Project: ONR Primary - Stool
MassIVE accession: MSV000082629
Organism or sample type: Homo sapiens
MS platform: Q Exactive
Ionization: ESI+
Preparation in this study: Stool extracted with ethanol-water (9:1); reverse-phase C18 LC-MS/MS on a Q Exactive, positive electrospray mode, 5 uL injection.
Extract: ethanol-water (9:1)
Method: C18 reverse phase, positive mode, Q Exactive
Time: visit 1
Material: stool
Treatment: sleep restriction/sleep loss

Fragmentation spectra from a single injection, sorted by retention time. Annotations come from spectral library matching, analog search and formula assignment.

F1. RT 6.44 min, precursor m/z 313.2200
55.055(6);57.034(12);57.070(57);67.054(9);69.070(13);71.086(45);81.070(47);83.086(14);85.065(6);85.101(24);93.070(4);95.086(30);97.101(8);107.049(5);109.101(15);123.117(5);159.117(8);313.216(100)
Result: Not annotated.

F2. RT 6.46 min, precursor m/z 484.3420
81.070(29) "C6H9+";83.086(23) "C6H11+";95.086(23) "C7H11+";97.101(32) "C7H13+";107.086(37) "C8H11+";109.101(23) "C8H13+";110.060(100) "C6H8NO+";121.101(22) "C9H13+";125.096(37) "C8H13O+";161.133(19) "C12H17+";192.102(21) "C11H14NO2+";211.148(19) "C16H19+";215.180(22) "C16H23+";313.273(30) "C19H37O3+";321.256(32);339.267(72) "C24H35O+";448.321(81) "C30H42NO2+ loss of 2 H2O";449.324(20)
Result: Ion C30H46NO4+, likely [M+H]+ of C30H45NO4; structure open. Likely class: Steroids and steroid derivatives.
Structure candidates for C30H45NO4 [M+H]+, most likely first: CC(CCC(=O)Nc1ccccc1O)C1CCC2C3CCC4CC(O)CCC4(C)C3CC(O)C12C (in silico) (13%); other (87%)

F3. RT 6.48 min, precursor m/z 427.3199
67.055(15) "C5H7+";69.070(14) "C5H9+";81.070(38) "C6H9+";95.085(26) "C7H11+";97.101(15) "C7H13+";99.080(20) "C6H11O+";107.086(13) "C8H11+";109.101(25) "C8H13+";121.101(12) "C9H13+";125.096(15) "C8H13O+";133.101(14) "C10H13+";135.117(16) "C10H15+";147.117(12) "C11H15+";149.096(12) "C10H13O+";151.075(100) "C9H11O2+";165.091(17) "C10H13O2+";167.071(18) "C9H11O3+";191.107(44) "C12H15O2+"
Result: Ion formula C28H43O3+; adduct and structure open. Likely class: Prenol lipids.

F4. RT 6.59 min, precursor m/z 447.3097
67.055(3);81.070(5) "C6H9+";95.086(7) "C7H11+";99.044(8) "C5H7O2+";105.070(3);107.086(5) "C8H11+";121.101(5) "C9H13+";133.101(2);145.101(6) "C11H13+";147.117(15) "C11H15+";159.117(10) "C12H15+";161.133(16) "C12H17+";173.132(8) "C13H17+";255.211(87) "C19H27+";256.214(11);273.221(100) "C19H29O+";274.225(11);429.301(4) "C27H41O4+ loss of H2O"
Result: Ion formula C27H43O5+; adduct and structure open.

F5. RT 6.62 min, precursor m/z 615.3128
91.915(9);99.080(7) "C6H11O+";103.103(5);107.085(8) "C8H11+";148.073(24) "C7H11NNaO+";178.196(6);202.084(100) "C10H13NNaO2+";250.309(6);288.345(6);301.180(6) "C19H25O3+";311.133(6) "C11H20N4NaO5+";315.168(89);327.168(28) "C17H24N2NaO3+";438.829(5)
Result: Ion C33H44N4NaO6+, likely [M+Na]+ of C33H44N4O6; structure open.
Structure candidates for C33H44N4O6 [M+Na]+, most likely first: C=CC1=C(C)C(Cc2[nH]c(CC3=C(CCC(=O)O)C(C)C(=CC4NC(=O)C(C)C4CC)N3)c(CCC(=O)O)c2C)NC1=O (14%); other (86%)

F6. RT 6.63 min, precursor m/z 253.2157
57.070(17) "C4H9+";67.055(34) "C5H7+";69.070(36) "C5H9+";71.086(10) "C5H11+";81.070(79) "C6H9+";83.086(25) "C6H11+";93.070(10) "C7H9+";95.086(100) "C7H11+";97.101(20) "C7H13+";109.101(58) "C8H13+";111.117(16) "C8H15+";123.117(29) "C9H15+";133.101(21) "C10H13+";135.117(10) "C10H15+";137.132(16) "C10H17+";207.211(19) "C15H27+ loss of CH2O2";217.195(28) "C16H25+ loss of 2 H2O";235.206(15) "C16H27O+ loss of H2O"
Result: Ion formula C16H29O2+; adduct and structure open.

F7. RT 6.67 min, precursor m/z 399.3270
55.055(38) "C4H7+";57.070(45) "C4H9+";67.055(58) "C5H7+";81.070(73) "C6H9+";83.086(63) "C6H11+";93.070(37) "C7H9+";95.085(68) "C7H11+";97.101(55) "C7H13+";101.096(31) "C6H13O+";107.085(45) "C8H11+";109.101(73) "C8H13+";121.101(40) "C9H13+";125.096(41) "C8H13O+";135.117(51) "C10H15+";147.117(33) "C11H15+";161.133(41) "C12H17+";199.073(52);399.327(100) "precursor"
Result: Ion C27H43O2+, likely [M+H]+ of C27H42O2; structure open.

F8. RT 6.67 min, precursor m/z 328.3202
55.055(3);57.034(3);62.060(15) "C2H8NO+";67.054(3);69.070(4) "C5H9+";72.045(2);74.060(2);81.070(7) "C6H9+";83.086(8) "C6H11+";95.085(8) "C7H11+";97.101(4) "C7H13+";100.076(2);107.086(2);109.101(4) "C8H13+";117.054(3);310.310(87) "C20H40NO+ loss of H2O";311.314(9);328.320(100) "precursor"
Result: Ion C20H42NO2+, likely [M+H]+ of C20H41NO2; structure open.
Structure candidates for C20H41NO2 [M+H]+, most likely first: 2-(2-hydroxyethylamino)octadec-3-en-1-ol, CCCCCCCCCCCCCCC=CC(CO)NCCO (6%); CCCCCCCCC=CCCCCCCCC(O)NCCO (in silico) (4%); other (90%)

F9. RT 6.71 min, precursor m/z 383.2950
55.055(17) "C4H7+";81.070(25) "C6H9+";93.070(20) "C7H9+";95.085(43) "C7H11+";107.085(23) "C8H11+";109.101(32) "C8H13+";119.085(19) "C9H11+";121.101(18) "C9H13+";133.101(16) "C10H13+";135.117(18) "C10H15+";145.101(22) "C11H13+";147.117(17) "C11H15+";159.117(20) "C12H15+";173.133(17) "C13H17+";175.148(18) "C13H19+";187.148(25) "C14H19+";287.202(21) "C19H27O2+ loss of C7H12";383.293(100) "precursor"
Result: Ion formula C26H39O2+; adduct and structure open.

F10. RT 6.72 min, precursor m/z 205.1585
81.070(27) "C6H9+";93.070(18) "C7H9+";95.086(44) "C7H11+";105.070(15) "C8H9+";107.086(22) "C8H11+ loss of C6H10O";109.101(38) "C8H13+ loss of C6H8O";119.085(12) "C9H11+ loss of C5H10O";121.101(18) "C9H13+ loss of C5H8O";123.117(12) "C9H15+ loss of C5H6O";131.086(20) "C10H11+ loss of C4H10O";135.117(18) "C10H15+ loss of C4H6O";145.101(33) "C11H13+ loss of C3H8O";147.117(15) "C11H15+ loss of C3H6O";149.133(24) "C11H17+ loss of C3H4O";159.117(17) "C12H15+ loss of C2H6O";161.132(36) "C12H17+ loss of C2H4O";187.148(73) "C14H19+ loss of H2O";205.159(100) "precursor"
Result: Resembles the [M+H-2H2O]+ spectrum of 5-hydroxyculmorin (CC1(C)C(O)CCC2(C)C3C(O)CC2(C)C(O)C31, m/z 219.1743); the precursor differs by -CH2. That gives C14H21O+. The link is tentative.

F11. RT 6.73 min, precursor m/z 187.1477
67.055(2) "C5H7+";79.054(2) "C6H7+";81.070(6) "C6H9+";91.054(4) "C7H7+ loss of C7H12";93.070(6) "C7H9+ loss of C7H10";95.086(3) "C7H11+ loss of C7H8";105.070(7) "C8H9+ loss of C6H10";107.086(5) "C8H11+ loss of C6H8";117.070(4) "C9H9+ loss of C5H10";119.086(6) "C9H11+ loss of C5H8";131.086(26) "C10H11+ loss of C4H8";132.089(1);133.101(4) "C10H13+ loss of C4H6";145.101(38) "C11H13+ loss of C3H6";146.104(2);159.117(14) "C12H15+ loss of C2H4";185.133(1);187.148(100) "precursor"
Result: Ion formula C14H19+; adduct and structure open.

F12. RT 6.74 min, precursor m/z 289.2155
67.055(11) "C5H7+";81.070(14) "C6H9+";93.070(16) "C7H9+";95.085(20) "C7H11+";105.070(14) "C8H9+";107.086(16) "C8H11+";109.101(21) "C8H13+";119.086(13) "C9H11+";121.101(27) "C9H13+";133.101(19) "C10H13+";135.117(26) "C10H15+";147.117(20) "C11H15+";161.133(20) "C12H17+";175.148(34) "C13H19+";193.122(13) "C12H17O2+ loss of C7H12";207.138(11) "C13H19O2+ loss of C6H10";253.194(10) "C19H25+ loss of 2 H2O";289.216(100) "precursor"
Result: Ion formula C19H29O2+; adduct and structure open.

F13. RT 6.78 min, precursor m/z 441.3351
67.055(7) "C5H7+";69.070(8) "C5H9+";81.070(26) "C6H9+";83.086(7) "C6H11+";93.070(15) "C7H9+";95.086(18) "C7H11+";105.070(7) "C8H9+";107.085(15) "C8H11+";109.101(23) "C8H13+";111.080(8) "C7H11O+";121.101(7) "C9H13+";123.044(8) "C7H7O2+";123.116(12) "C9H15+";133.101(13) "C10H13+";135.117(6) "C10H15+";147.117(8) "C11H15+";165.091(100) "C10H13O2+";441.333(7) "precursor"
Result: Ion formula C29H45O3+; adduct and structure open. Likely class: Prenol lipids.

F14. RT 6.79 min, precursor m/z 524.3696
60.081(5) "C3H10N+";86.097(19) "C5H12N+";104.107(86) "C5H14NO+";125.000(7) "C2H6O4P+";184.073(100) "C5H15NO4P+";185.077(2);341.305(2);506.360(4);524.371(9) "precursor"
Result: [M+H]+ of LPC 18:0, C26H54NO7P (rule-based lipid annotation). The spectrum gives chain length, not branching or attachment site.

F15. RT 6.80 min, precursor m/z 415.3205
81.070(5) "C6H9+";83.086(6) "C6H11+";95.085(5) "C7H11+";97.101(15);107.086(7) "C8H11+";121.101(6) "C9H13+";125.096(16) "C8H13O+";145.101(7) "C11H13+";147.117(17) "C11H15+";159.117(10) "C12H15+";161.132(19) "C12H17+";173.132(9) "C13H17+";189.112(9);255.211(100) "C19H27+";256.214(9);273.221(94) "C19H29O+";274.224(9);415.320(18) "precursor"
Result: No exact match. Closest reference: Tigogenin, CC1CCC2(OC1)OC1CC3C4CCC5CC(O)CCC5(C)C4CCC3(C)C1C2C ([M+H]+ 417.3363), shifted by -2.0157 (-H2). So [M+H]+ of C27H42O3. Most simply two fewer hydrogens (one more ring or double bond), position undetermined. The formula is firmer than the structure.

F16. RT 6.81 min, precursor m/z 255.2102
81.070(5) "C6H9+";83.086(3) "C6H11+";93.070(3) "C7H9+";95.086(4) "C7H11+";105.070(4) "C8H9+";107.086(4) "C8H11+";109.101(2) "C8H13+";121.101(3) "C9H13+";131.085(3) "C10H11+";133.101(3) "C10H13+";145.101(7) "C11H13+";147.117(15) "C11H15+";159.117(12) "C12H15+ loss of C7H12";161.133(9) "C12H17+ loss of C7H10";173.132(13) "C13H17+ loss of C6H10";185.132(3) "C14H17+ loss of C5H10";199.148(4) "C15H19+ loss of C4H8";255.211(100) "precursor"
Result: Ion formula C19H27+; adduct and structure open. May be an in-source fragment of F15.

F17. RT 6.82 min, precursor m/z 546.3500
71.086(3) "C5H11+";86.096(16) "C5H12N+";104.107(100) "C5H14NO+";146.982(11) "C2H5NaO4P+";341.305(4) "C21H41O3+";487.279(30) "C23H45NaO7P+ loss of C3H9N";488.283(5);546.352(8) "precursor"
Result: [M+Na]+ of LPC 18:0, C26H54NO7P; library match, given at the level the spectrum supports. The spectrum gives chain length, not branching or attachment site.

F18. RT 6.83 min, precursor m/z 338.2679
55.055(15) "C4H7+";60.045(17) "C2H6NO+";67.055(34) "C5H7+";69.070(14) "C5H9+";81.070(52) "C6H9+";83.086(17) "C6H11+";93.070(13) "C7H9+";95.086(53) "C7H11+";97.101(14) "C7H13+";100.112(17) "C6H14N+";107.086(12) "C8H11+";109.101(26) "C8H13+";121.101(10) "C9H13+";123.117(14) "C9H15+";135.117(14) "C10H15+";278.247(12) "C18H32NO+ loss of C2H4O2";296.258(29) "C18H34NO2+ loss of C2H2O";338.270(100) "precursor"
Result: Ion formula C20H36NO3+; adduct and structure open.

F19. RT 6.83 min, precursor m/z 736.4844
57.070(7) "C4H9+";71.086(26) "C5H11+";85.101(12) "C6H13+";87.044(41) "C4H7O2+";89.060(20) "C4H9O2+";93.070(5) "C7H9+";95.086(6) "C7H11+";103.039(100) "C4H7O3+";121.065(7) "C8H9O+";125.095(5) "C8H13O+";133.086(17) "C6H13O3+";147.065(7) "C6H11O4+";147.080(6) "C10H11O+";163.113(6);227.128(7) "C12H19O4+";247.206(7) "C17H27O+";291.232(11) "C19H31O2+";644.795(5)
Result: Ion C37H70NO13+, likely [M+NH4]+ of C37H66O13; structure open.
Structure candidates for C37H66O13 [M+NH4]+, most likely first: CCCCCCCCCc1ccc(OCCOCCOCCOCCOCCOCCOCCOCCOCCOCCOCC(=O)O)cc1 (45%); CCC(C)CCC(CC)c1ccc(OCCOCCOCCOCCOCCOCCOCCOCCOCCOCCOCC(=O)O)cc1 (7%); other (48%)

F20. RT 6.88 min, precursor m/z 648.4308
57.070(15) "C4H9+";71.086(27) "C5H11+";81.070(5) "C6H9+";85.101(17) "C6H13+";87.044(51) "C4H7O2+";89.060(23) "C4H9O2+";91.054(5) "C7H7+";95.086(5) "C7H11+";103.039(100) "C4H7O3+";121.064(7) "C8H9O+";131.070(16) "C6H11O3+";133.086(16) "C6H13O3+";147.065(5) "C6H11O4+";147.081(6) "C10H11O+";165.091(10) "C10H13O2+";175.096(9) "C8H15O4+";247.206(23) "C17H27O+";291.233(8) "C19H31O2+"
Result: Ion C33H62NO11+, likely [M+NH4]+ of C33H58O11; structure open. Likely class: Phenol ethers.
Structure candidates for C33H58O11 [M+NH4]+, most likely first: CCCCCCCCCc1ccc(OCCOCCOCCOCCOCCOCCOCCOCCOCC(=O)O)cc1 (in silico) (11%); CCC(C)CCC(CC)c1ccc(OCCOCCOCCOCCOCCOCCOCCOCCOCC(=O)O)cc1 (5%); other (84%)

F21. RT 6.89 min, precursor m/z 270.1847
57.034(34) "C3H5O+";109.101(3);172.112(8) "C12H14N+ loss of C6H10O";212.144(10) "C15H18N+ loss of C3H6O";214.159(100) "C15H20N+ loss of C3H4O";215.163(9);270.185(24) "precursor"
Result: Ion C18H24NO+, likely [M+H]+ of C18H23NO; structure open.

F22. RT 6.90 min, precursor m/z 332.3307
58.066(21) "C3H8N+";91.054(55) "C7H7+";95.085(4) "C7H11+";107.085(3) "C8H11+";109.065(2);121.102(2);133.102(3) "C10H13+";135.117(2);240.268(26) "C16H34N+ loss of C7H8";251.239(2);332.331(100) "precursor"
Result: Ion formula C23H42N+; adduct and structure open.

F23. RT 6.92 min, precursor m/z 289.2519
67.055(18) "C5H7+";69.070(23) "C5H9+";81.070(29) "C6H9+";83.086(18) "C6H11+";95.085(73) "C7H11+";105.070(27) "C8H9+";107.085(27) "C8H11+";109.101(57) "C8H13+";119.085(20) "C9H11+";121.101(34) "C9H13+";123.117(36) "C9H15+";133.101(19) "C10H13+";137.096(75) "C9H13O+";147.116(24) "C11H15+";149.133(20) "C11H17+";163.148(22) "C12H19+";271.242(25) "C20H31+ loss of H2O";289.251(100) "precursor"
Result: Ion formula C20H33O+; adduct and structure open.

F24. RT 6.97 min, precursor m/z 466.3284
55.055(3);57.070(3);67.055(3);69.070(4) "C5H9+";81.070(4) "C6H9+";83.086(3);84.081(9) "C5H10N+";95.085(4) "C7H11+";97.101(3);109.101(3);155.010(7) "C3H8O5P+";294.315(100) "C20H40N+";295.318(10);312.325(41) "C20H42NO+";313.329(3);392.293(6) "C20H43NO4P+ loss of C3H6O2";448.318(18) "C23H47NO5P+ loss of H2O";466.329(21) "precursor"
Result: Ion C23H49NO6P+, likely [M+H]+ of C23H48NO6P; structure open.

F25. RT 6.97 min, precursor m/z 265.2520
55.055(22) "C4H7+";57.070(21) "C4H9+";67.055(23) "C5H7+";69.070(58) "C5H9+";81.070(50) "C6H9+";83.086(53) "C6H11+";93.070(18) "C7H9+";95.085(59) "C7H11+";97.101(48) "C7H13+";107.085(19) "C8H11+";109.101(37) "C8H13+";111.117(20) "C8H15+";121.101(33) "C9H13+";123.117(18) "C9H15+";135.117(35) "C10H15+";149.132(25) "C11H17+";247.242(51) "C18H31+ loss of H2O";265.252(100) "precursor"
Result: Ion formula C18H33O+; adduct and structure open.

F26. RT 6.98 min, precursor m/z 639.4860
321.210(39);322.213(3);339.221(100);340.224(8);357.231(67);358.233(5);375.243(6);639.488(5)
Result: No confident match or formula.

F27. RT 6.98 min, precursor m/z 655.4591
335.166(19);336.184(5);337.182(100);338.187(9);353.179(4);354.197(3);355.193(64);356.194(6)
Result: Unknown.

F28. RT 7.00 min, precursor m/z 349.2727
67.055(4) "C5H7+";69.070(3) "C5H9+";71.086(3) "C5H11+";81.070(9) "C6H9+";93.070(4) "C7H9+";95.085(9) "C7H11+";107.086(4) "C8H11+";109.101(9) "C8H13+";119.086(3) "C9H11+";121.101(7) "C9H13+";123.080(23) "C8H11O+";135.080(4) "C9H11O+";137.095(3) "C9H13O+";179.143(63) "C12H19O+";180.147(3);293.211(19) "C18H29O3+ loss of C4H8";331.263(7) "C22H35O2+ loss of H2O";349.274(100) "precursor"
Result: Ion formula C22H37O3+; adduct and structure open.

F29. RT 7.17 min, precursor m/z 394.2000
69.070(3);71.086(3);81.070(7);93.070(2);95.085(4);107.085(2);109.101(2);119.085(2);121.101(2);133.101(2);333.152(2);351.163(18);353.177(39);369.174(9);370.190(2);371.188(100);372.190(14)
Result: Not annotated.
